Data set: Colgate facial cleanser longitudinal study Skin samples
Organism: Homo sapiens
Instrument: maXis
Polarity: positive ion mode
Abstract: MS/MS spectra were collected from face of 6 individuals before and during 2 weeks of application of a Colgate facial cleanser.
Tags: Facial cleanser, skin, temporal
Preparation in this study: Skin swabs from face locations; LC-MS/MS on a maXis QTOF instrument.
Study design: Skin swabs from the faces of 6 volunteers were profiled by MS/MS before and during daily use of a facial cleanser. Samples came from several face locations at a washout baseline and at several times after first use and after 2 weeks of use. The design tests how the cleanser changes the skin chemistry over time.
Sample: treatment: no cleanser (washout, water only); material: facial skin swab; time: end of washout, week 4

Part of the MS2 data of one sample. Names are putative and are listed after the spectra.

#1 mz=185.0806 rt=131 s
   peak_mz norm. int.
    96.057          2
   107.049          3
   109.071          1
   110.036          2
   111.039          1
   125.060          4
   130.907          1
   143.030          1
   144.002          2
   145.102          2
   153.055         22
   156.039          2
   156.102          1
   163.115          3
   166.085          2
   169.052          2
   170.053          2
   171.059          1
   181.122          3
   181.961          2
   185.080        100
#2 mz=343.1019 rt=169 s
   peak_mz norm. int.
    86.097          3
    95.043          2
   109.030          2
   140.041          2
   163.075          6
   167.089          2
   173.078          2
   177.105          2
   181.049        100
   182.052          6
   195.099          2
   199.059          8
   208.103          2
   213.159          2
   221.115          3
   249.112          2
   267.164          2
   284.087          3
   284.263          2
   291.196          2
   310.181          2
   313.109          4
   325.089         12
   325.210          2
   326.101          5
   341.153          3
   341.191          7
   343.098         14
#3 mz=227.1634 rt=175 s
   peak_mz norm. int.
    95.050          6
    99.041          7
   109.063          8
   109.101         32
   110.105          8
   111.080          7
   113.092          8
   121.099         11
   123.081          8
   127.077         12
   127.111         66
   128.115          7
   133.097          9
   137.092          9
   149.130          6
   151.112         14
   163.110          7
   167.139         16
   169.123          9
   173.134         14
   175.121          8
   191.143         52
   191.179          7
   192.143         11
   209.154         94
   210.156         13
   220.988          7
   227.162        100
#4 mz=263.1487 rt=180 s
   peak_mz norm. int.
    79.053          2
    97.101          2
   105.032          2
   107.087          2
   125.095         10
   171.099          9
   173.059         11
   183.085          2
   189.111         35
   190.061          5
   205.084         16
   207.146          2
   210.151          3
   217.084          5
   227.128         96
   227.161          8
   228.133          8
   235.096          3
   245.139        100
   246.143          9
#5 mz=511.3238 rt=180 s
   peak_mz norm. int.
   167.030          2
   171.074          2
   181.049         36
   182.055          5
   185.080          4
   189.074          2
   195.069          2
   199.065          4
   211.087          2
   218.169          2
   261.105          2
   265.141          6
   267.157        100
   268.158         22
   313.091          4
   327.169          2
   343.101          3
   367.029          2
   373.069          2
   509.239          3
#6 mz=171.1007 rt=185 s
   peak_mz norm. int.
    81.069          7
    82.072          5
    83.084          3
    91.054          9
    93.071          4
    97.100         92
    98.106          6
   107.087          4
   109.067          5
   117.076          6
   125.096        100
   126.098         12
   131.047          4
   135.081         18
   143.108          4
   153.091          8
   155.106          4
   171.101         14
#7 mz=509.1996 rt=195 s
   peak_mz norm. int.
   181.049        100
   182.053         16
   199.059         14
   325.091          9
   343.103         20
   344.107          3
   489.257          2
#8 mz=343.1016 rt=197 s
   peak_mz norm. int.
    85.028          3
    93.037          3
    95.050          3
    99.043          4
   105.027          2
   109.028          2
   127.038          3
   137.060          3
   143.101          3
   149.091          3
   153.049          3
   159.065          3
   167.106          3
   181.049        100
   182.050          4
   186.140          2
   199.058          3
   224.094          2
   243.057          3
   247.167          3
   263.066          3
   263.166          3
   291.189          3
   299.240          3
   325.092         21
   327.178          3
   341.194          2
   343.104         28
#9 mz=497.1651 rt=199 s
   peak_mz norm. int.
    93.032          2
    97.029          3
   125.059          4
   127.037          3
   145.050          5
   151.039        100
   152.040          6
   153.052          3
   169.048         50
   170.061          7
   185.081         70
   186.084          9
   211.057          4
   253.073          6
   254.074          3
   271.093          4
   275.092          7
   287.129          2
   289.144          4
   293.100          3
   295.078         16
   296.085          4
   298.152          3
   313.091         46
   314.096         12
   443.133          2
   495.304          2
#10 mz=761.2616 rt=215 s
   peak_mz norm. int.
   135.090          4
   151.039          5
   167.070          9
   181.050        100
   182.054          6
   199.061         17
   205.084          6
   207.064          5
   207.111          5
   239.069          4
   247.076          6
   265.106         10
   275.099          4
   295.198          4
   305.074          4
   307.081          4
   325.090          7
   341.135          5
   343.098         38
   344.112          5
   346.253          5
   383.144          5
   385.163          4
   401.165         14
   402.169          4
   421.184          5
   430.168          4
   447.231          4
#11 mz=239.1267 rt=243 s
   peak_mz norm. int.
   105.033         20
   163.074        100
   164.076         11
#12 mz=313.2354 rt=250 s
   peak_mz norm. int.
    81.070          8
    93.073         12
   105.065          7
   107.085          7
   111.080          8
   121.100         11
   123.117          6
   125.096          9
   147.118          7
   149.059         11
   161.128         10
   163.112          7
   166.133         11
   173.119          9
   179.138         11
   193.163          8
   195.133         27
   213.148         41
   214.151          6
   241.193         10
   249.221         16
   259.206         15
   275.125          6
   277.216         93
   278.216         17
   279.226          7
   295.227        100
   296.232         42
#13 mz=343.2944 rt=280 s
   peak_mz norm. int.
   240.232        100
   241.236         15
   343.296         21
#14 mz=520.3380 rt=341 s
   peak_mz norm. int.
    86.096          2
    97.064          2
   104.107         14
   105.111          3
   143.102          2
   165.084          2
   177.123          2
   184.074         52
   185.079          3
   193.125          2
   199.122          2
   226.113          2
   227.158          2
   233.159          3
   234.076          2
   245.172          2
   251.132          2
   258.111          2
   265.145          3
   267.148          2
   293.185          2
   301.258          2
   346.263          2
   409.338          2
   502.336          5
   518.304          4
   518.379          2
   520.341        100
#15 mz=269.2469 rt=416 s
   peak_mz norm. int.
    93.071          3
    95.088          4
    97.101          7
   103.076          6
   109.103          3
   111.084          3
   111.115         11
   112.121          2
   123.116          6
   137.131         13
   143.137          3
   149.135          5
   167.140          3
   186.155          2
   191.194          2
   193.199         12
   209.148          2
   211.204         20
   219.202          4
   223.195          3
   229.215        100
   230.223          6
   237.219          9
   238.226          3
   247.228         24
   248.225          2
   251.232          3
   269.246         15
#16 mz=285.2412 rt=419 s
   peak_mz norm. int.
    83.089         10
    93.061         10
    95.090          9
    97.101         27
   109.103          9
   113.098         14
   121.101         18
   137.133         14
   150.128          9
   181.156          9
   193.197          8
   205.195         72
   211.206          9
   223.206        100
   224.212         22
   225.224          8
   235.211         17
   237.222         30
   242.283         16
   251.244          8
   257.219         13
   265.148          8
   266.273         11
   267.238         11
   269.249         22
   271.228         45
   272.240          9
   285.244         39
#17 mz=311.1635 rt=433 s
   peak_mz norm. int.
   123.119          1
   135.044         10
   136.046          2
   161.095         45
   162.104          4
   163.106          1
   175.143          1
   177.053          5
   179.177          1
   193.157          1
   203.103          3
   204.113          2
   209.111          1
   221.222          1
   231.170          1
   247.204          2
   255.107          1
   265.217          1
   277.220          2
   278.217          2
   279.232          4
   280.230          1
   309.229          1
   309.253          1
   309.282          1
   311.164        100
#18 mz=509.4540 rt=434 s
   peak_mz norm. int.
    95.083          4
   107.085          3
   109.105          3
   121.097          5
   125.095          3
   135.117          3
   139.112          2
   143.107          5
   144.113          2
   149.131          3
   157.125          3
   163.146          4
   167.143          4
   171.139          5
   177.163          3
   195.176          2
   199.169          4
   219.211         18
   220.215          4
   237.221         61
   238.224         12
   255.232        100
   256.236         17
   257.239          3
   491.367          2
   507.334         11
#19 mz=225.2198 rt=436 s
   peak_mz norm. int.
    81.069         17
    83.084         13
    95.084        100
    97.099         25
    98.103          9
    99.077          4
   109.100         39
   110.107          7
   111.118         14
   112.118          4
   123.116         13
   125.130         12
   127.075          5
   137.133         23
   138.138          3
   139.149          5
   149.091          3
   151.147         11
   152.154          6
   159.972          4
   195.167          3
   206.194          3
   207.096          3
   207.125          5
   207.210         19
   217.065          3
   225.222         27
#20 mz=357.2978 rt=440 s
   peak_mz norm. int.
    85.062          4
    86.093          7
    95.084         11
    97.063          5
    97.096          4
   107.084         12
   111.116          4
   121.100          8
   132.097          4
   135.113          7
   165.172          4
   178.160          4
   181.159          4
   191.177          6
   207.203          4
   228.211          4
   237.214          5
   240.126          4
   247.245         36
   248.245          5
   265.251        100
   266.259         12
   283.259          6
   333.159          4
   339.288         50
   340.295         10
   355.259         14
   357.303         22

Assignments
1 (185.0806): Ion C9H13O4+, likely [M+H]+ of C9H12O4; structure open. Estimated probability 0.91.
Annotated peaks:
- 185.080 precursor
- 153.055 C8H9O3+
- 125.060 C7H9O2+
- 107.049 C7H7O+
Possible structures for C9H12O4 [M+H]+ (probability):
- 0.08 2,5-dimethoxy-3-methylbenzene-1,4-diol, COc1cc(O)c(OC)c(C)c1O
- 0.07 3,5-dimethoxy-4-methylbenzene-1,2-diol, COc1cc(O)c(O)c(OC)c1C
- 0.05 2,4-dimethoxy-6-methylbenzene-1,3-diol, COc1cc(C)c(O)c(OC)c1O
- 0.05 3,6-Dimethoxy-4-methylbenzene-1,2-diol, COc1cc(C)c(OC)c(O)c1O
- 0.75 none of these
2 (343.1019): The ion is C15H19O9+. Estimated probability 0.99.
Annotated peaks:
- 343.098 precursor
- 325.089 C15H17O8+
- 199.059 C9H11O5+
- 181.049 C9H9O4+
- 163.075 C10H11O2+
3 (227.1634): Ion C13H23O3+, likely [M+H]+ of C13H22O3; structure open.
Annotated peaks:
- 227.162 precursor
- 209.154 C13H21O2+
- 191.143 C13H19O+
- 169.123 C10H17O2+
- 163.110 C11H15O+
- 151.112 C10H15O+
- 127.111 C8H15O+
- 123.081 C8H11O+
- 111.080 C7H11O+
- 109.101 C8H13+
- 95.050 C6H7O+
4 (263.1487): Ion C12H23O6+, likely [M+H]+ of C12H22O6; structure open. Likely class: Hydroxy acids and derivatives.
Annotated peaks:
- 245.139 C12H21O5+
- 227.128 C12H19O4+
- 189.111 C9H17O4+
- 125.095 C8H13O+
5 (511.3238): The ion is C26H48NaO8+. Estimated probability 0.98.
Annotated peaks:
- 181.049 C9H9O4+
6 (171.1007): The ion is C9H15O3+.
Annotated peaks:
- 171.101 precursor
- 153.091 C9H13O2+
- 135.081 C9H11O+
- 125.096 C8H13O+
- 97.100 C7H13+
- 93.071 C7H9+
- 91.054 C7H7+
- 81.069 C6H9+
7 (509.1996): Ion C25H33O11+, likely [M+H]+ of C25H32O11; structure open. Likely class: Tannins. Estimated probability 0.96.
Annotated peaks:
- 343.103 C15H19O9+
- 325.091 C15H17O8+
- 199.059 C9H11O5+
- 181.049 C9H9O4+
8 (343.1016): The ion is C15H19O9+. May be an in-source fragment. Estimated probability 0.95.
Annotated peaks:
- 343.104 precursor
- 325.092 C15H17O8+
- 181.049 C9H9O4+
9 (497.1651): Ion C23H29O12+, likely [M+H]+ of C23H28O12; structure open. Likely class: Tannins.
Annotated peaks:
- 313.091 C14H17O8+
- 275.092 C15H15O5+
- 185.081 C9H13O4+
- 169.048 C8H9O4+
- 151.039 C8H7O3+
- 145.050 C6H9O4+
- 125.059 C7H9O2+
Possible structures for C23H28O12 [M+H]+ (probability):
- 0.52 COc1cc(C(=O)OCC2OC(Oc3cc(OC)c(OC)c(OC)c3)C(O)C(O)C2O)ccc1O
- 0.48 none of these
10 (761.2616): Ion C37H45O17+, likely [M+H]+ of C37H44O17; structure open. Likely class: Lignan glycosides.
Annotated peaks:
- 421.184 C22H29O8+
- 401.165 C15H29O12+
- 385.163 C22H25O6+
- 383.144 C29H19O+
- 343.098 C22H15O4+
- 341.135 C20H21O5+
- 325.090 C15H17O8+
- 265.106 C14H17O5+
- 247.076 C17H11O2+
- 207.064 C11H11O4+
- 205.084 C12H13O3+
- 181.050 C9H9O4+
- 167.070 C9H11O3+
- 151.039 C8H7O3+
Possible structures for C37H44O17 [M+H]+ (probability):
- 0.21 COc1cc(C(=O)OCC2OC(Oc3c(OC)cc(C4OCC5C(c6cc(OC)c(O)c(OC)c6)OCC45)cc3OC)C(O)C(O)C2O)cc(OC)c1O (in silico)
- 0.79 none of these
11 (239.1267): Ion C13H19O4+, likely [M+H]+ of C13H18O4; structure open. Likely class: Benzene and substituted derivatives. Estimated probability 1.00.
Annotated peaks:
- 163.074 C10H11O2+
- 105.033 C7H5O+
Possible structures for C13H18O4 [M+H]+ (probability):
- 0.30 1-(2-hydroxypropoxy)propan-2-yl benzoate, CC(O)COCC(C)OC(=O)c1ccccc1
- 0.12 3-(3-hydroxypropoxy)propyl benzoate, O=C(OCCCOCCCO)c1ccccc1
- 0.06 2-(2-hydroxypropoxy)propyl benzoate, CC(O)COC(C)COC(=O)c1ccccc1
- 0.06 1-(1-hydroxypropan-2-yloxy)propan-2-yl benzoate, CC(CO)OCC(C)OC(=O)c1ccccc1
- 0.03 2-(1-hydroxypropan-2-yloxy)propyl benzoate, CC(CO)OC(C)COC(=O)c1ccccc1
- 0.43 none of these
12 (313.2354): The ion is C18H33O4+. Estimated probability 1.00.
Annotated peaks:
- 295.227 C18H31O3+
- 277.216 C18H29O2+
- 259.206 C18H27O+
- 249.221 C17H29O+
- 241.193 C18H25+
- 213.148 C12H21O3+
- 163.112 C11H15O+
- 149.059 C9H9O2+
- 147.118 C11H15+
- 125.096 C8H13O+
- 123.117 C9H15+
- 121.100 C9H13+
- 111.080 C7H11O+
- 107.085 C8H11+
- 81.070 C6H9+
13 (343.2944): The ion is C19H39N2O3+. Likely class: Carboxylic acids and derivatives.
Annotated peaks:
- 343.296 precursor
- 240.232 C15H30NO+
14 (520.3380): Lipid: LPC 18:2 (C26H50NO7P, [M+H]+).
Annotated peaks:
- 520.341 precursor
- 184.074 C5H15NO4P+
- 104.107 C5H14NO+
- 86.096 C5H12N+
15 (269.2469): The ion is C17H33O2+. Likely class: Fatty Acyls.
Annotated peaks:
- 269.246 precursor
- 237.219 C16H29O+
- 229.215 C14H29O2+
- 211.204 C14H27O+
- 137.131 C10H17+
- 123.116 C9H15+
- 111.115 C8H15+
- 103.076 C5H11O2+
- 97.101 C7H13+
16 (285.2412): The ion is C17H33O3+. Estimated probability 0.99.
Annotated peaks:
- 285.244 precursor
- 271.228 C16H31O3+
- 237.222 C16H29O+
- 223.206 C15H27O+
- 211.206 C14H27O+
- 205.195 C15H25+
- 137.133 C10H17+
- 121.101 C9H13+
- 97.101 C7H13+
17 (311.1635): Best structure, with high confidence: Avobenzone, COc1ccc(C(=O)CC(=O)c2ccc(C(C)(C)C)cc2)cc1 (C20H22O3, [M+H]+). Likely class: Linear 1,3-diarylpropanoids. Estimated probability 0.93.
Annotated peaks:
- 311.164 precursor
- 177.053 C10H9O3+ (*C(=O)CC(=O)c1ccc(OC)cc1)
- 161.095 C11H13O+ (*C(=O)c1ccc(C(C)(C)C)cc1)
- 135.044 C8H7O2+ methylenedioxybenzyl or methoxybenzoyl
Possible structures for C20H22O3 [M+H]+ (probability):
- 0.93 Avobenzone, COc1ccc(C(=O)CC(=O)c2ccc(C(C)(C)C)cc2)cc1
- 0.07 none of these
18 (509.4540): The ion is C32H61O4+. Estimated probability 1.00.
Annotated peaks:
- 255.232 C16H31O2+
- 237.221 C16H29O+
- 219.211 C16H27+
- 199.169 C12H23O2+
- 171.139 C10H19O2+
- 143.107 C8H15O2+
19 (225.2198): The ion is C15H29O+.
Annotated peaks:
- 225.222 precursor
- 207.210 C15H27+
- 151.147 C11H19+
- 137.133 C10H17+
- 123.116 C9H15+
- 111.118 C8H15+
- 109.100 C8H13+
- 95.084 C7H11+
- 83.084 C6H11+
- 81.069 C6H9+
20 (357.2978): Ion C21H41O4+, likely [M+H]+ of C21H40O4; structure open. Likely class: Glycerolipids.
Annotated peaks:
- 357.303 precursor
- 339.288 C21H39O3+
- 265.251 C18H33O+
- 191.177 C14H23+
- 181.159 C12H21O+
- 121.100 C9H13+
- 111.116 C8H15+
- 107.084 C8H11+
- 95.084 C7H11+
